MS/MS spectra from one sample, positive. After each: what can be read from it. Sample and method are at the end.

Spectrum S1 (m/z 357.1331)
121.0648   7 (C8H9O+)
137.0598   100 (C8H9O2+)
138.0633   9
151.0391   31 (C8H7O3+)
165.0548   11 (C9H9O3+)
175.0756   7 (C11H11O2+)
177.0545   12 (C10H9O3+)
203.0703   14 (C12H11O3+)
327.1224   15 (C19H19O5+ (loss of CH2O))
357.1338   24 (C20H21O6+ (precursor))
What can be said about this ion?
The ion is C20H21O6+. Observed at 2.9 min.

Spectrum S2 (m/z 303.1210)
121.0649   24 (C8H9O+)
137.0598   72 (C8H9O2+)
147.0441   100 (C9H7O2+)
148.0475   9
151.0394   8 (C8H7O3+)
151.0755   42 (C9H11O2+)
179.0703   33 (C10H11O3+)
195.0652   32 (C10H11O4+)
227.0916   12 (C11H15O5+ (loss of C6H4))
303.1213   11 (C17H19O5+ (precursor))
What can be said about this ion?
Likely formula C17H18O5 ([M+H]+, ion C17H19O5+). Observed at 2.9 min.
Chance of each structure for C17H18O5 [M+H]+: 1,2-bis(4-hydroxy-3-methoxyphenyl)propan-1-one, COc1cc(C(=O)C(C)c2ccc(O)c(OC)c2)ccc1O, p=0.17 | 2-methoxy-5-[1-(6-methoxy-1,3-benzodioxol-5-yl)ethyl]phenol, COc1ccc(C(C)c2cc3c(cc2OC)OCO3)cc1O, p=0.05 | something else, p=0.78

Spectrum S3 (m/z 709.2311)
121.0649   89 (C8H9O+)
122.0681   17
165.0548   26 (C9H9O3+)
347.0954   20 (C12H20NaO10+)
353.0999   22 (C18H18NaO6+)
363.0900   100 (C12H20NaO11+)
365.1056   97 (C12H22NaO11+)
369.1316   25
385.1266   28 (C19H22NaO7+)
709.2322   43 (C31H42NaO17+ (precursor))
Best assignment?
[M+Na]+, C31H42O17, CC=C1C(OC2OC(COC3OC(CO)C(O)C(O)C3O)C(O)C(O)C2O)OC=C(C(=O)OC)C1CC(=O)OCCc1ccc(O)cc1, Excelside b [level 2] A positional isomer or stereoisomer could give the same spectrum. Observed at 2.9 min.

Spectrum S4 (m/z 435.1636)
107.0492   12 (C7H7O+)
167.0704   67 (C9H11O3+)
181.0496   100 (C9H9O4+)
182.0530   10
187.0755   9 (C12H11O2+)
221.0810   7 (C12H13O4+)
233.0809   39 (C13H13O4+)
234.0844   6
263.0913   7 (C14H15O5+)
417.1545   13 (C22H25O8+ (loss of H2O))
What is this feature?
Likely formula C22H26O9 ([M+H]+, ion C22H27O9+). Observed at 2.9 min.
Chance of each structure for C22H26O9 [M+H]+: Ciwujiatone, COc1cc(C(=O)C2COC(c3cc(OC)c(O)c(OC)c3)C2CO)cc(OC)c1O, p=0.45 | COc1cc(C2OCC3C2COC3(O)c2cc(OC)c(O)c(OC)c2)cc(OC)c1O (in silico), p=0.03 | something else, p=0.52

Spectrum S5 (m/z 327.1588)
121.0648   8 (C8H9O+)
131.0492   13 (C9H7O+)
133.0649   38 (C9H9O+)
137.0598   100 (C8H9O2+)
138.0632   9
151.0755   16 (C9H11O2+)
163.0755   71 (C10H11O2+)
164.0789   7
295.1322   13 (C19H19O3+ (loss of CH4O))
327.1587   11 (C20H23O4+ (precursor))
Identity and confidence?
The ion is C20H23O4+. Observed at 2.9 min.
Chance of each structure: Secoisolariciresinol, COc1cc(CC(CO)C(CO)Cc2ccc(O)c(OC)c2)ccc1O as [M+H-2H2O]+, p=0.30 | COc1ccc2c(c1)CC(C1COc3ccc(OC)cc3C1)CO2 as [M+H]+, p=0.03 | something else, p=0.67

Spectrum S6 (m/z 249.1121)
129.0700   6 (C10H9+)
131.0857   11 (C10H11+)
159.0806   20 (C11H11O+ (loss of C3H6O3))
161.0963   10 (C11H13O+ (loss of C3H4O3))
171.0805   6 (C12H11O+ (loss of C2H6O3))
187.0755   17 (C12H11O2+ (loss of C2H6O2))
189.0909   10 (C12H13O2+ (loss of C2H4O2))
204.0783   9 (C12H12O3+•)
231.1020   7 (C14H15O3+ (loss of H2O))
249.1122   100 (C14H17O4+ (precursor))
What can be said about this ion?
The ion is C14H17O4+. Observed at 2.9 min.

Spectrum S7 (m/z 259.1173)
95.0492   13 (C6H7O+)
109.0285   20 (C6H5O2+)
123.0441   21 (C7H7O2+)
141.0547   55 (C7H9O3+)
155.0704   59 (C8H11O3+)
185.0810   45 (C9H13O4+ (loss of C3H6O2))
195.0653   11 (C10H11O4+ (loss of C2H8O2))
225.1125   20
227.0918   100 (C11H15O5+ (loss of CH4O))
228.0951   16
Identity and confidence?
The ion is C12H19O6+. Observed at 2.9 min.

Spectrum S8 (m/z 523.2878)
121.0650   15 (C8H9O+)
131.0493   32 (C9H7O+)
132.0525   16
137.0598   41 (C8H9O2+)
161.0599   13 (C10H9O2+)
163.0758   12 (C10H11O2+)
165.0552   11 (C9H9O3+)
343.2250   23 (C20H32NaO3+)
345.2404   46 (C20H34NaO3+)
523.2881   100 (C26H44NaO9+ (precursor))
Identity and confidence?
Likely formula C26H44O9 ([M+Na]+, ion C26H44NaO9+). Observed at 3.0 min.

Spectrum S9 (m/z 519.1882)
137.0598   100 (C8H9O2+)
161.0599   22 (C10H9O2+)
165.0547   20 (C9H9O3+)
217.0863   19 (C13H13O3+)
289.0855   27
307.0959   50 (C19H15O4+)
309.1120   19 (C19H17O4+)
321.1120   54 (C20H17O4+)
327.1225   42 (C19H19O5+)
339.1230   36 (C20H19O5+)
What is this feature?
The ion is C26H31O11+. Observed at 3.0 min.

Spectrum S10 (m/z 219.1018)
131.0856   20 (C10H11+ (loss of C3H4O3))
141.0699   12 (C11H9+ (loss of C2H6O3))
157.0650   13 (C11H9O+ (loss of C2H6O2))
159.0807   24 (C11H11O+ (loss of C2H4O2))
169.0649   11 (C12H9O+ (loss of CH6O2))
174.0677   33 (C11H10O2+•)
189.0911   85 (C12H13O2+ (loss of CH2O))
190.0945   13
201.0910   32 (C13H13O2+ (loss of H2O))
219.1018   100 (C13H15O3+ (precursor))
Best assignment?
The ion is C13H15O3+. Observed at 3.0 min.

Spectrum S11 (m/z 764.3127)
131.0493   11 (C9H7O+)
137.0598   31 (C8H9O2+)
151.0392   58 (C8H7O3+)
163.0755   9 (C10H11O2+)
167.0704   11 (C9H11O3+)
181.0497   17 (C9H9O4+)
191.0704   100 (C11H11O3+)
192.0738   10
263.0915   17 (C14H15O5+)
387.1442   32 (C21H23O7+)
What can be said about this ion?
Likely formula C37H46O16 ([M+NH4]+, ion C37H50NO16+). Observed at 3.0 min.

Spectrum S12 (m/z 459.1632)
121.0647   3
163.0391   2
189.0525   4
219.0632   9 (C10H12NaO4+)
234.0865   100 (C11H15NaO4+•)
235.0913   16
367.1180   2
429.1512   2
459.1628   36 (C22H28NaO9+ (precursor))
Best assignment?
Likely formula C22H28O9 ([M+Na]+, ion C22H28NaO9+). Observed at 3.0 min.
Chance of each structure for C22H28O9 [M+Na]+: COc1cc(C(=O)C(CO)Oc2c(OC)cc(CCCO)cc2OC)cc(OC)c1O (in silico), p=0.17 | something else, p=0.83

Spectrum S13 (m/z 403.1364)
121.0648   13 (C8H9O+)
137.0598   23 (C8H9O2+)
167.0705   26 (C9H11O3+)
177.0549   10 (C10H9O3+)
179.0700   10 (C10H11O3+)
181.0496   19 (C9H9O4+)
224.0922   18
357.1316   33 (C18H22NaO6+ (loss of CH2O2))
385.1261   32 (C19H22NaO7+ (loss of H2O))
403.1373   100 (C19H24NaO8+ (precursor))
Identity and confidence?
The ion is C19H24NaO8+. Observed at 3.0 min.

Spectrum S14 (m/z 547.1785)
121.0648   4 (C8H9O+)
165.0549   10 (C9H9O3+)
311.0889   5 (C16H16NaO5+)
353.1000   43 (C18H18NaO6+)
354.1032   9
367.1151   5 (C19H20NaO6+)
369.1315   12
385.1262   100 (C19H22NaO7+)
386.1294   21
547.1790   87 (C25H32NaO12+ (precursor))
Best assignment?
Likely formula C25H32O12 ([M+Na]+, ion C25H32NaO12+). Observed at 3.0 min.
Chance of each structure for C25H32O12 [M+Na]+: Ligstroside, CC=C1C(OC2OC(CO)C(O)C(O)C2O)OC=C(C(=O)OC)C1CC(=O)OCCc1ccc(O)cc1, p=0.50 | CC=C1C(OC2OC(CO)C(O)C(O)C2O)OC=C(C(=O)OC)C1CC(=O)Oc1ccccc1CCO, p=0.04 | something else, p=0.46

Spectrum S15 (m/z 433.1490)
107.0493   26 (C7H7O+)
167.0705   100 (C9H11O3+)
168.0739   10
181.0497   55 (C9H9O4+)
201.0547   21 (C12H9O3+)
205.0861   10 (C12H13O3+)
233.0811   28 (C13H13O4+)
387.1444   29 (C21H23O7+ (loss of CH2O2))
388.1479   8
415.1391   10 (C22H23O8+ (loss of H2O))
Best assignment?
Likely formula C22H24O9 ([M+H]+, ion C22H25O9+). Observed at 3.0 min.
Chance of each structure for C22H24O9 [M+H]+: COc1cc(CC2C(=O)OCC2C(=O)c2cc(OC)c(O)c(OC)c2)cc(OC)c1O (in silico), p=0.08 | COc1cc(C2OC(=O)C3C(c4cc(OC)c(O)c(OC)c4)OCC23)cc(OC)c1O (in silico), p=0.04 | COc1cc(CC2COC(=O)C2C(=O)c2cc(OC)c(O)c(OC)c2)cc(OC)c1O (in silico), p=0.03 | something else, p=0.85

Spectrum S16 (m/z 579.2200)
121.0650   14 (C8H9O+)
137.0602   11 (C8H9O2+)
159.0420   5 (C8H8NaO2+)
161.0599   6 (C10H9O2+)
163.0394   8 (C9H7O3+)
165.0555   10 (C9H9O3+)
167.0703   17 (C9H11O3+)
177.0551   10 (C10H9O3+)
181.0500   6 (C9H9O4+)
579.2205   100 (C30H36NaO10+ (precursor))
What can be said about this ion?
Likely formula C30H36O10 ([M+Na]+, ion C30H36NaO10+). Observed at 3.0 min.

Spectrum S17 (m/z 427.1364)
121.0649   13 (C8H9O+)
137.0600   2 (C8H9O2+)
167.0702   1
173.0578   1
203.1279   1
211.0969   1
230.0552   31 (C11H11NaO4+•)
231.0595   5
232.0709   4 (C11H13NaO4+•)
427.1369   100 (C21H24NaO8+ (precursor))
What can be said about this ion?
Likely formula C21H24O8 ([M+Na]+, ion C21H24NaO8+). Observed at 3.0 min.
Chance of each structure for C21H24O8 [M+Na]+: armaosigenin, COc1cc(C(O)C(CO)Oc2c(OC)cc(C=CC=O)cc2OC)ccc1O, p=0.10 | something else, p=0.90

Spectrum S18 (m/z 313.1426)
91.0543   8 (C7H7+)
119.0492   10 (C8H7O+)
137.0598   39 (C8H9O2+)
151.0755   100 (C9H11O2+)
152.0789   11
157.0650   12 (C11H9O+)
189.0911   59 (C12H13O2+)
190.0945   9
253.1223   8
313.1425   29 (C19H21O4+ (precursor))
Which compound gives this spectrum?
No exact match. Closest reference: 1-(4-hydroxy-3-methoxyphenyl)-6-methoxy-2,3-dimethyl-3,4-dihydro-1H-naphthalene-2,7-diol, COc1cc(C2c3cc(O)c(OC)cc3CC(C)C2(C)O)ccc1O ([M+H-H2O]+ 327.1591), shifted by -14.0157 (-CH2). That gives C19H21O4+. The link is tentative. Observed at 3.0 min.

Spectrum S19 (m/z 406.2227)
121.0647   7 (C8H9O+)
137.0599   8 (C8H9O2+)
151.0392   100 (C8H7O3+)
152.0425   12
167.0704   16 (C9H11O3+)
177.0548   7 (C10H9O3+)
177.0911   5 (C11H13O2+)
179.0704   8 (C10H11O3+)
181.0495   16 (C9H9O4+)
209.0810   11 (C11H13O4+)
What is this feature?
Likely formula C22H28O6 ([M+NH4]+, ion C22H32NO6+). Observed at 3.1 min.

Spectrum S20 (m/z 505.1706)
121.0650   8 (C8H9O+)
137.0599   10 (C8H9O2+)
145.0285   26 (C9H5O2+)
161.0602   3
177.0548   100 (C10H9O3+)
178.0582   11
181.0498   7 (C9H9O4+)
219.0655   23 (C12H11O4+)
251.0914   34 (C13H15O5+)
252.0952   5
Which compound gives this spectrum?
The ion is C25H29O11+. Observed at 3.1 min.

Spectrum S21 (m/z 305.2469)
81.0701   61 (C6H9+)
93.0700   42 (C7H9+)
95.0856   50 (C7H11+)
107.0856   55 (C8H11+)
109.1013   47 (C8H13+)
121.0649   100 (C8H9O+)
121.1012   39 (C9H13+)
135.1169   57 (C10H15+)
151.0391   45
287.0913   66
Best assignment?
The ion is C20H33O2+. Observed at 3.1 min.

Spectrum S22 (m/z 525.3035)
121.0649   21 (C8H9O+)
137.0599   4 (C8H9O2+)
165.0549   4 (C9H9O3+)
201.0370   7 (C6H10NaO6+)
203.0529   9 (C6H12NaO6+)
345.2408   19 (C20H34NaO3+)
346.2436   5
347.2562   44 (C20H36NaO3+)
348.2600   9
525.3038   100 (C26H46NaO9+ (precursor))
Which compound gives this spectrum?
Likely formula C26H46O9 ([M+Na]+, ion C26H46NaO9+). Observed at 3.1 min.

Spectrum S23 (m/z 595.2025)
121.0649   6 (C8H9O+)
167.0706   7 (C9H11O3+)
181.0497   12 (C9H9O4+)
263.0525   9 (C11H12NaO6+)
401.1208   19 (C19H22NaO8+)
416.1473   7
417.1522   6 (C20H26NaO8+)
433.1473   100 (C20H26NaO9+)
434.1505   23
595.2004   44 (C26H36NaO14+ (precursor))
What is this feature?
Likely formula C26H36O14 ([M+Na]+, ion C26H36NaO14+). Observed at 3.1 min.

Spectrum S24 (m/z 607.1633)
151.0390   8 (C8H7O3+)
173.0210   11 (C8H6NaO3+)
175.0390   3
207.0655   10 (C11H11O4+)
277.0683   3
413.0843   17 (C19H18NaO9+)
414.0880   3
445.1108   100 (C20H22NaO10+)
446.1137   22
607.1636   40 (C26H32NaO15+ (precursor))
Which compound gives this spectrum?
Likely formula C26H32O15 ([M+Na]+, ion C26H32NaO15+). Observed at 3.1 min.
Chance of each structure for C26H32O15 [M+Na]+: COC(=O)C1=COC(OC2OC(CO)C(O)C(O)C2O)C2C(CO)C(O)C(OC(=O)C=Cc3ccc(O)c(O)c3)C12, p=0.06 | COC(=O)C1=COC(OC2OC(OC)C(O)C(O)C2O)C2C(CO)C(O)C(OC(=O)C=Cc3ccc(O)c(O)c3)C12, p=0.05 | something else, p=0.89

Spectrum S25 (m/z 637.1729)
121.0650   13 (C8H9O+)
137.0600   6 (C8H9O2+)
181.0497   16 (C9H9O4+)
203.0318   18 (C9H8NaO4+)
277.0684   4 (C12H14NaO6+)
333.0620   6 (C16H13O8+)
443.0951   18 (C20H20NaO10+)
475.1214   100 (C21H24NaO11+)
476.1246   21
637.1740   38 (C27H34NaO16+ (precursor))
What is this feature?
Likely formula C27H34O16 ([M+Na]+, ion C27H34NaO16+). Observed at 3.1 min.

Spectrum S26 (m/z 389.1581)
121.0649   7 (C8H9O+)
131.0492   4 (C9H7O+)
137.0598   9 (C8H9O2+)
167.0705   10 (C9H11O3+)
177.0551   4 (C10H9O3+)
181.0497   23 (C9H9O4+)
182.0530   5
189.0913   11 (C12H13O2+)
371.1493   8 (C21H23O6+ (loss of H2O))
389.1572   100 (C21H25O7+ (precursor))
Identity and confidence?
Likely formula C21H24O7 ([M+H]+, ion C21H25O7+). Observed at 3.1 min.
Chance of each structure for C21H24O7 [M+H]+: COc1cc(CC2COCC2C(=O)c2cc(OC)c(O)c(OC)c2)ccc1O (in silico), p=0.07 | Medioresil, COc1cc(C2OCC3C(c4cc(OC)c(O)c(OC)c4)OCC23)ccc1O, p=0.06 | something else, p=0.87

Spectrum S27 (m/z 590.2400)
91.0544   5 (C7H7+)
93.0700   38 (C7H9+)
111.0441   5 (C6H7O2+)
121.0649   83 (C8H9O+)
122.0682   6
139.0754   100 (C8H11O2+)
140.0788   8
181.0496   11 (C9H9O4+)
205.0499   7 (C11H9O4+)
223.0605   7 (C11H11O5+)
Which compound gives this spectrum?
Likely formula C26H36O14 ([M+NH4]+, ion C26H40NO14+). Observed at 3.1 min.

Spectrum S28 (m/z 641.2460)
109.1013   15 (C8H13+)
121.0650   39 (C8H9O+)
137.0962   63 (C9H13O+)
147.0803   23 (C10H11O+)
161.0962   100 (C11H13O+)
163.0389   20 (C9H7O3+)
165.0911   98 (C10H13O2+)
181.0497   23 (C9H9O4+)
189.0911   19 (C12H13O2+)
207.1018   50 (C12H15O3+)
Best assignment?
The ion is C30H41O15+. Observed at 3.2 min.

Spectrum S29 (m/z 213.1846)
95.0856   22 (C7H11+)
99.0805   20 (C6H11O+)
107.0856   22 (C8H11+)
111.0805   12 (C7H11O+)
121.1012   41
135.1169   9 (C10H15+ (loss of C3H10O2))
177.1639   100 (C13H21+ (loss of 2 H2O))
178.1673   16
195.1744   12 (C13H23O+ (loss of H2O))
213.1849   9 (C13H25O2+ (precursor))
Identity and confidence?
Likely formula C13H24O2 ([M+H]+, ion C13H25O2+). Observed at 3.2 min.

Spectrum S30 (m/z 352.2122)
93.0701   3
107.0856   14 (C8H11+)
121.0649   100 (C8H9O+)
122.0683   6
149.0963   4
167.1069   38 (C10H15O2+)
169.0861   10 (C9H13O3+)
289.1437   4
289.1797   7 (C18H25O3+ (loss of CH5NO2))
307.1899   9 (C18H27O4+ (loss of CH3NO))
Identity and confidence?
The ion is C19H30NO5+. Observed at 3.2 min.

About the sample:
Acquired on: Q Exactive
Material: bedding
Run type: medium control
Data set: ONR RatStudy
Keywords: Sleep Deprivation
